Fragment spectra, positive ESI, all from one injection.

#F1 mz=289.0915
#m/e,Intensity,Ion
127.0389,1000,C6H7O3+
85.0289,62,C4H5O2+
Annotation: The ion is C12H17O8+. Energy setting: 27.5.

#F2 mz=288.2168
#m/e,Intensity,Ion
93.0703,1000,C7H9+
81.0705,792,C6H9+
107.0859,775,C8H11+
95.0860,543,C7H11+
105.0703,497,C8H9+
69.0706,474,C5H9+
149.1325,424,C11H17+
91.0547,415,C7H7+
71.0499,357,C4H7O+
119.0858,341,C9H11+
133.1012,341,C10H13+
109.1015,321,C8H13+
67.0550,286,C5H7+
121.1014,280,C9H13+
Annotation: Likely formula C15H26O4 ([M+NH4]+, ion C15H30NO4+). Energy setting: 27.5.

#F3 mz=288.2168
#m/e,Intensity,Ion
95.0495,1000,C6H7O+
167.1065,358,
93.0703,248,C7H9+
81.0704,241,C6H9+
121.1012,217,C9H13+
107.0858,214,C8H11+
71.0498,209,C4H7O+
105.0701,205,C8H9+
67.0549,190,C5H7+
119.0855,158,C9H11+
95.0859,144,C7H11+
149.0961,138,C10H13O+
131.0854,129,C10H11+
97.0651,122,C6H9O+
Annotation: Likely formula C15H26O4 ([M+NH4]+, ion C15H30NO4+). Energy setting: 27.5.

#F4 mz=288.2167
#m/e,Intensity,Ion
105.0701,1000,C8H9+
175.1114,613,C12H15O+
93.0702,587,C7H9+
253.1795,576,C15H25O3+ (H2O + NH3 lost)
189.1635,574,C14H21+ (CH9NO4 lost)
147.1168,505,C11H15+
133.1010,470,C10H13+
157.1009,464,C12H13+
149.1323,408,C11H17+
107.0858,395,C8H11+
119.0855,322,C9H11+
109.1015,271,C8H13+
81.0703,262,C6H9+
95.0859,251,C7H11+
Annotation: Likely formula C15H26O4 ([M+NH4]+, ion C15H30NO4+). Likely class: Prenol lipids. Energy setting: 27.5.

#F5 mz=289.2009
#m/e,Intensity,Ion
119.0857,1000,C9H11+
153.0181,604,
81.0704,504,C6H9+
133.1012,291,C10H13+
163.0387,254,
105.0702,205,C8H9+
235.1691,193,C15H23O2+ (3 H2O lost)
83.0497,191,C5H7O+
91.0546,179,C7H7+
93.0703,161,C7H9+
71.0498,143,C4H7O+
107.0859,136,C8H11+
79.0549,132,C6H7+
95.0495,126,C6H7O+
Annotation: Likely formula C15H28O5 ([M+H]+, ion C15H29O5+). Energy setting: 27.5.

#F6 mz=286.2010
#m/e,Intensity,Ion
99.0443,1000,C5H7O2+
71.0498,333,C4H7O+
93.0702,290,C7H9+
81.0704,254,C6H9+
105.0701,162,C8H9+
107.0858,144,C8H11+
91.0546,140,C7H7+
67.0549,139,C5H7+
79.0547,121,C6H7+
135.1167,112,C10H15+
95.0858,105,C7H11+
119.0857,101,C9H11+
109.1013,99,C8H13+
55.0551,98,C4H7+
Annotation: Likely formula C15H24O4 ([M+NH4]+, ion C15H28NO4+). Energy setting: 27.5.

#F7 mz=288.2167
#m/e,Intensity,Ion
59.0499,1000,C3H7O+
71.0498,504,C4H7O+
93.0703,398,C7H9+
91.0546,395,C7H7+
107.0857,359,C8H11+
125.0961,228,C8H13O+
95.0495,195,C6H7O+
81.0704,191,C6H9+
55.0550,189,C4H7+
79.0547,187,C6H7+
143.1065,167,C8H15O2+
85.0652,161,C5H9O+
105.0702,154,C8H9+
67.0549,116,C5H7+
Annotation: Likely formula C15H26O4 ([M+NH4]+, ion C15H30NO4+). Energy setting: 27.5.

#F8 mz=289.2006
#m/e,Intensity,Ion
119.0856,1000,C9H11+
93.0702,853,C7H9+
95.0494,736,C6H7O+
107.0857,714,C8H11+
105.0701,509,C8H9+
91.0546,504,C7H7+
163.1114,448,
81.0704,435,C6H9+
145.1011,373,C11H13+
79.0547,309,C6H7+
117.0699,282,C9H9+
121.1011,250,C9H13+
135.1167,219,C10H15+
107.0494,211,C7H7O+
Annotation: Likely formula C15H28O5 ([M+H]+, ion C15H29O5+). Energy setting: 27.5.

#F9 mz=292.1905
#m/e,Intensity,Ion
83.0497,1000,C5H7O+
292.1903,440,C17H26NO3+ (precursor)
58.0659,311,C3H8N+
135.0803,145,C9H11O+
179.1063,133,C11H15O2+
105.0703,131,C8H9+
55.0551,128,C4H7+
93.0702,110,C7H9+
133.1010,93,C10H13+
91.0546,84,C7H7+
97.0287,80,C5H5O2+
131.0855,77,C10H11+
107.0856,75,C8H11+
215.1425,73,C15H19O+ (C2H7NO2 lost)
Annotation: The ion is C17H26NO3+. Energy setting: 27.5.

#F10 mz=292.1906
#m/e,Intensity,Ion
292.1904,1000,C17H26NO3+ (precursor)
180.1017,675,C10H14NO2+
107.0494,628,C7H7O+
163.1117,569,C11H15O+
215.1429,514,C15H19O+ (C2H7NO2 lost)
236.1640,381,C14H22NO2+ (C3H4O lost)
57.0707,376,C4H9+
70.0657,371,C4H8N+
173.0958,288,C12H13O+
232.1689,281,
55.0551,269,C4H7+
145.1009,244,C11H13+
105.0702,238,C8H9+
121.0648,221,C8H9O+
Annotation: The ion is C17H26NO3+. Energy setting: 27.5.

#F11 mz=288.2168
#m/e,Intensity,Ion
119.0857,1000,C9H11+
107.0859,530,C8H11+
93.0703,478,C7H9+
81.0704,370,C6H9+
133.1010,332,C10H13+
105.0702,257,C8H9+
235.1689,244,C15H23O2+ (2 H2O + NH3 lost)
83.0497,241,C5H7O+
91.0546,236,C7H7+
71.0498,228,C4H7O+
95.0859,194,C7H11+
253.1792,172,C15H25O3+ (H2O + NH3 lost)
135.1166,166,C10H15+
109.1014,161,C8H13+
Annotation: Likely formula C15H26O4 ([M+NH4]+, ion C15H30NO4+). Energy setting: 27.5.

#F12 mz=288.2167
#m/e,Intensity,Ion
105.0701,1000,C8H9+
189.1635,784,C14H21+ (CH9NO4 lost)
175.1114,667,C12H15O+
157.1011,567,C12H13+
133.1011,561,C10H13+
93.0702,553,C7H9+
147.1167,489,C11H15+
253.1789,455,
149.1323,453,C11H17+
107.0857,400,C8H11+
119.0855,400,C9H11+
217.1584,366,C15H21O+ (H9NO3 lost)
235.1684,342,
81.0703,268,C6H9+
Annotation: The ion is C15H30NO4+. Likely class: Prenol lipids. Energy setting: 27.5.

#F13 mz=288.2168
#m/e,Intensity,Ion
71.0498,1000,C4H7O+
165.1272,952,
93.0703,718,C7H9+
55.0551,641,C4H7+
81.0704,539,C6H9+
95.0859,452,C7H11+
83.0861,400,C6H11+
107.0859,395,C8H11+
95.0495,311,C6H7O+
105.0703,271,C8H9+
91.0546,264,C7H7+
79.0548,258,C6H7+
123.0804,226,C8H11O+
119.0856,201,C9H11+
Annotation: Likely formula C15H26O4 ([M+NH4]+, ion C15H30NO4+). Energy setting: 27.5.

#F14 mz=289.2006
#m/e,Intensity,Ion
119.0856,1000,C9H11+
95.0495,836,C6H7O+
93.0702,780,C7H9+
107.0858,626,C8H11+
105.0702,433,C8H9+
91.0546,424,C7H7+
163.1116,395,
81.0704,389,C6H9+
145.1012,375,C11H13+
79.0547,320,C6H7+
121.1012,255,C9H13+
117.0701,233,C9H9+
135.1166,190,C10H15+
133.1008,170,C10H13+
Annotation: Likely formula C15H28O5 ([M+H]+, ion C15H29O5+). Energy setting: 27.5.

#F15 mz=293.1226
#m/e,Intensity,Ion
113.0600,1000,C6H9O2+
95.0496,412,C6H7O+
131.0702,368,C6H11O3+
85.0290,340,C4H5O2+
67.0549,280,C5H7+
85.0653,152,C5H9O+
97.0289,94,C5H5O2+
71.0498,72,C4H7O+
69.0342,63,C4H5O+
57.0707,62,C4H9+
61.0291,48,C2H5O2+
145.0495,46,C6H9O4+
127.0390,45,C6H7O3+
161.0707,44,
Annotation: Likely formula C12H20O8 ([M+H]+, ion C12H21O8+). Energy setting: 27.5.
Candidates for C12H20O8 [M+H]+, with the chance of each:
  CC1(C)COC(=O)C1OC1OC(CO)C(O)C(O)C1O (20%)
  none of these (80%)

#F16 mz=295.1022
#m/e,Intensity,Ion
85.0289,1000,C4H5O2+
73.0290,815,C3H5O2+
69.0341,627,C4H5O+
97.0287,601,C5H5O2+
57.0343,552,C3H5O+
115.0391,351,C5H7O3+
61.0291,164,C2H5O2+
127.0388,163,C6H7O3+
133.0493,137,C5H9O4+
145.0496,116,C6H9O4+
71.0134,97,C3H3O2+
81.0340,72,C5H5O+
109.0284,69,C6H5O2+
55.0186,68,C3H3O+
Annotation: The ion is C11H19O9+. Energy setting: 27.5.
Candidates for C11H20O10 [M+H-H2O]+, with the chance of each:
  Vicianose, OC1COC(OCC2OC(O)C(O)C(O)C2O)C(O)C1O (15%)
  O=CC(O)C(O)C(O)COC1OC(CO)C(O)C(O)C1O (3%)
  none of these (82%)

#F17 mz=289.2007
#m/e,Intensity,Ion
119.0856,1000,C9H11+
93.0703,904,C7H9+
95.0496,798,C6H7O+
107.0858,780,C8H11+
105.0702,631,C8H9+
81.0704,550,C6H9+
91.0547,510,C7H7+
79.0548,427,C6H7+
145.1012,416,C11H13+
163.1116,403,
133.1010,271,C10H13+
121.1013,255,C9H13+
135.1168,249,C10H15+
117.0700,248,C9H9+
Annotation: Likely formula C15H28O5 ([M+H]+, ion C15H29O5+). Energy setting: 27.5.

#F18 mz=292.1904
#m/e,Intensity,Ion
83.0497,1000,C5H7O+
292.1903,502,C17H26NO3+ (precursor)
58.0659,307,C3H8N+
135.0804,165,C9H11O+
105.0701,147,C8H9+
55.0550,135,C4H7+
179.1067,130,C11H15O2+
93.0701,103,C7H9+
91.0546,101,C7H7+
131.0852,92,C10H11+
81.0705,91,C6H9+
107.0857,82,C8H11+
119.0856,78,C9H11+
97.0287,77,C5H5O2+
Annotation: The ion is C17H26NO3+. Energy setting: 27.5.

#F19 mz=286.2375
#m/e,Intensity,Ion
93.0703,1000,C7H9+
161.1323,757,
109.1015,532,C8H13+
105.0702,511,C8H9+
119.0857,501,C9H11+
159.1167,435,
145.1011,373,C11H13+
81.0704,367,C6H9+
121.1012,358,C9H13+
107.0858,349,C8H11+
95.0859,326,C7H11+
201.1634,324,C15H21+ (CH11NO3 lost)
91.0546,317,C7H7+
219.1742,315,C15H23O+ (CH9NO2 lost)
Annotation: Likely formula C16H28O3 ([M+NH4]+, ion C16H32NO3+). Energy setting: 27.5.

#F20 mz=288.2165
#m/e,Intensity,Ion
95.0494,1000,C6H7O+
167.1064,199,
185.1169,175,C10H17O3+
93.0702,161,C7H9+
81.0703,111,C6H9+
71.0497,102,C4H7O+
107.0857,94,C8H11+
121.1012,83,C9H13+
119.0855,65,C9H11+
95.0858,61,C7H11+
105.0701,61,C8H9+
55.0550,60,C4H7+
67.0549,60,C5H7+
123.0804,56,C8H11O+
Annotation: Likely formula C15H26O4 ([M+NH4]+, ion C15H30NO4+). Energy setting: 27.5.

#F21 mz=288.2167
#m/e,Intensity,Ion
81.0704,1000,C6H9+
93.0703,519,C7H9+
109.1015,430,C8H13+
219.1744,381,
137.0958,295,C9H13O+
107.0857,282,C8H11+
119.0857,281,C9H11+
67.0550,266,C5H7+
79.0547,263,C6H7+
95.0859,252,C7H11+
105.0702,235,C8H9+
83.0861,207,C6H11+
147.1167,201,C11H15+
91.0547,189,C7H7+
Annotation: Likely formula C15H26O4 ([M+NH4]+, ion C15H30NO4+). Energy setting: 27.5.

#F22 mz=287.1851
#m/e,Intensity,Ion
83.0496,1000,C5H7O+
81.0704,619,C6H9+
87.0444,553,C4H7O2+
95.0859,517,C7H11+
91.0546,504,C7H7+
93.0702,487,C7H9+
59.0499,464,C3H7O+
55.0550,423,C4H7+
119.0856,408,C9H11+
67.0549,398,C5H7+
79.0548,392,C6H7+
105.0701,383,C8H9+
107.0858,321,C8H11+
71.0497,317,C4H7O+
Annotation: Likely formula C15H26O5 ([M+H]+, ion C15H27O5+). Energy setting: 27.5.
Candidates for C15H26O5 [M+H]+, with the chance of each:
  CC1(C)OCC(C2(C)CCC(C3(C)CCC(O)O3)O2)O1 (7%)
  dihydroxylanomycinol, COC1C(C)COC(C(C)=CC=CC(O)C(C)O)C1O (6%)
  none of these (87%)

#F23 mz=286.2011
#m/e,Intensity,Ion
105.0701,1000,C8H9+
159.1167,982,C12H15+
93.0703,741,C7H9+
81.0704,653,C6H9+
119.0856,639,C9H11+
91.0546,626,C7H7+
131.0853,585,C10H11+
67.0549,440,C5H7+
107.0857,378,C8H11+
144.0936,371,C11H12+•
79.0548,352,C6H7+
145.1010,343,C11H13+
117.0700,339,C9H9+
129.0701,302,C10H9+
Annotation: Likely formula C15H24O4 ([M+NH4]+, ion C15H28NO4+). Energy setting: 27.5.

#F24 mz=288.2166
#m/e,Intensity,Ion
93.0702,1000,C7H9+
91.0546,763,C7H7+
85.0653,612,C5H9O+
107.0858,597,C8H11+
81.0704,465,C6H9+
55.0551,460,C4H7+
105.0701,459,C8H9+
67.0549,424,C5H7+
79.0547,402,C6H7+
69.0705,379,C5H9+
95.0495,368,C6H7O+
71.0498,335,C4H7O+
95.0859,281,C7H11+
119.0856,268,C9H11+
Annotation: Likely formula C15H26O4 ([M+NH4]+, ion C15H30NO4+). Energy setting: 27.5.

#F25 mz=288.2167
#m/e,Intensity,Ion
81.0704,1000,C6H9+
93.0703,501,C7H9+
109.1015,465,C8H13+
219.1741,449,
107.0857,318,C8H11+
119.0857,303,C9H11+
105.0701,292,C8H9+
79.0548,270,C6H7+
95.0859,255,C7H11+
147.1165,231,C11H15+
137.0961,220,C9H13O+
67.0549,214,C5H7+
69.0705,188,C5H9+
163.1119,175,
Annotation: Likely formula C15H26O4 ([M+NH4]+, ion C15H30NO4+). Energy setting: 27.5.

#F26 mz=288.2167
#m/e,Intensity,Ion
105.0702,1000,C8H9+
91.0546,901,C7H7+
133.1011,724,C10H13+
119.0856,678,C9H11+
81.0704,591,C6H9+
131.0855,565,C10H11+
161.0597,540,
159.1168,537,C12H15+
199.1481,521,C15H19+ (H11NO4 lost)
217.1583,509,C15H21O+ (H9NO3 lost)
93.0703,506,C7H9+
157.1012,459,C12H13+
107.0858,444,C8H11+
145.1011,414,C11H13+
Annotation: Likely formula C15H26O4 ([M+NH4]+, ion C15H30NO4+). Likely class: Prenol lipids. Energy setting: 27.5.

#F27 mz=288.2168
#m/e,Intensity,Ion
105.0701,1000,C8H9+
91.0547,705,C7H7+
157.1011,667,C12H13+
217.1584,609,C15H21O+ (H9NO3 lost)
143.0855,596,C11H11+
93.0703,574,C7H9+
131.0856,570,C10H11+
81.0704,561,C6H9+
119.0855,559,C9H11+
199.1480,556,C15H19+ (H11NO4 lost)
133.1010,542,C10H13+
107.0858,436,C8H11+
123.0441,401,C7H7O2+
95.0858,387,C7H11+
Annotation: Likely formula C15H26O4 ([M+NH4]+, ion C15H30NO4+). Likely class: Prenol lipids. Energy setting: 27.5.

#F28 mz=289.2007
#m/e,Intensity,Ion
119.0855,1000,C9H11+
93.0702,840,C7H9+
95.0494,717,C6H7O+
107.0858,717,C8H11+
105.0701,572,C8H9+
163.1114,497,
91.0546,490,C7H7+
81.0704,467,C6H9+
145.1010,446,C11H13+
79.0548,334,C6H7+
121.1011,322,C9H13+
117.0700,260,C9H9+
135.1165,212,C10H15+
133.1009,207,C10H13+
Annotation: Likely formula C15H28O5 ([M+H]+, ion C15H29O5+). Energy setting: 27.5.

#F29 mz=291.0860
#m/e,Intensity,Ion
139.0388,1000,C7H7O3+
123.0440,711,C7H7O2+
147.0439,267,C9H7O2+
161.0596,127,C10H9O2+
165.0544,83,C9H9O3+
119.0490,69,C8H7O+
207.0653,65,C11H11O4+ (C4H4O2 lost)
111.0444,50,C6H7O2+
143.0489,45,C10H7O+
Annotation: [M+H]+ of epicatechin (C15H14O6); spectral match. Oc1cc(O)c2c(c1)OC(c1ccc(O)c(O)c1)C(O)C2 The spectrum does not separate it from 3`,4,4`,5,7-Pentahydroxyflavan (Oc1cc(O)c2c(c1)OC(c1ccc(O)c(O)c1)CC2O). Compound class: Phenylpropanoids and polyketides / Flavonoids. Energy setting: 27.5.

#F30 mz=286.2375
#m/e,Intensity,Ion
81.0704,1000,C6H9+
93.0703,623,C7H9+
119.0857,508,C9H11+
105.0702,453,C8H9+
109.1015,408,C8H13+
107.0858,391,C8H11+
137.0960,340,C9H13O+
95.0859,294,C7H11+
79.0547,292,C6H7+
219.1743,253,C15H23O+ (CH9NO2 lost)
69.0706,251,C5H9+
83.0861,241,C6H11+
67.0549,239,C5H7+
91.0547,227,C7H7+
Annotation: Likely formula C16H28O3 ([M+NH4]+, ion C16H32NO3+). Energy setting: 27.5.

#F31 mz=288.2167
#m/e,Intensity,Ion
95.0495,1000,C6H7O+
93.0703,407,C7H9+
105.0701,293,C8H9+
107.0857,277,C8H11+
81.0704,265,C6H9+
149.0960,230,C10H13O+
121.1012,225,C9H13+
119.0856,215,C9H11+
131.0853,206,C10H11+
175.1117,195,C12H15O+
185.1168,192,C10H17O3+
91.0546,179,C7H7+
71.0497,170,C4H7O+
167.1065,166,
Annotation: Likely formula C15H26O4 ([M+NH4]+, ion C15H30NO4+). Energy setting: 27.5.

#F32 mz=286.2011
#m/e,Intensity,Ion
81.0704,1000,C6H9+
71.0498,769,C4H7O+
109.0651,674,C7H9O+
79.0548,335,C6H7+
93.0704,243,C7H9+
95.0860,228,C7H11+
105.0703,225,C8H9+
107.0859,199,C8H11+
119.0857,170,C9H11+
111.0443,169,C6H7O2+
121.1013,157,C9H13+
91.0546,154,C7H7+
55.0551,141,C4H7+
123.0805,137,C8H11O+
Annotation: Likely formula C15H24O4 ([M+NH4]+, ion C15H28NO4+). Energy setting: 27.5.

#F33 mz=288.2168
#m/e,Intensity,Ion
57.0707,1000,C4H9+
85.0654,414,C5H9O+
93.0703,372,C7H9+
95.0860,352,C7H11+
91.0546,320,C7H7+
81.0705,216,C6H9+
67.0549,193,C5H7+
95.0496,168,C6H7O+
105.0703,163,C8H9+
107.0859,147,C8H11+
79.0548,121,C6H7+
55.0550,113,C4H7+
81.0343,73,C5H5O+
71.0498,68,C4H7O+
Annotation: Likely formula C15H26O4 ([M+NH4]+, ion C15H30NO4+). Energy setting: 27.5.

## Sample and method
Organism listed for the study: Illicium henryi
MS platform: Q Exactive
Dataset: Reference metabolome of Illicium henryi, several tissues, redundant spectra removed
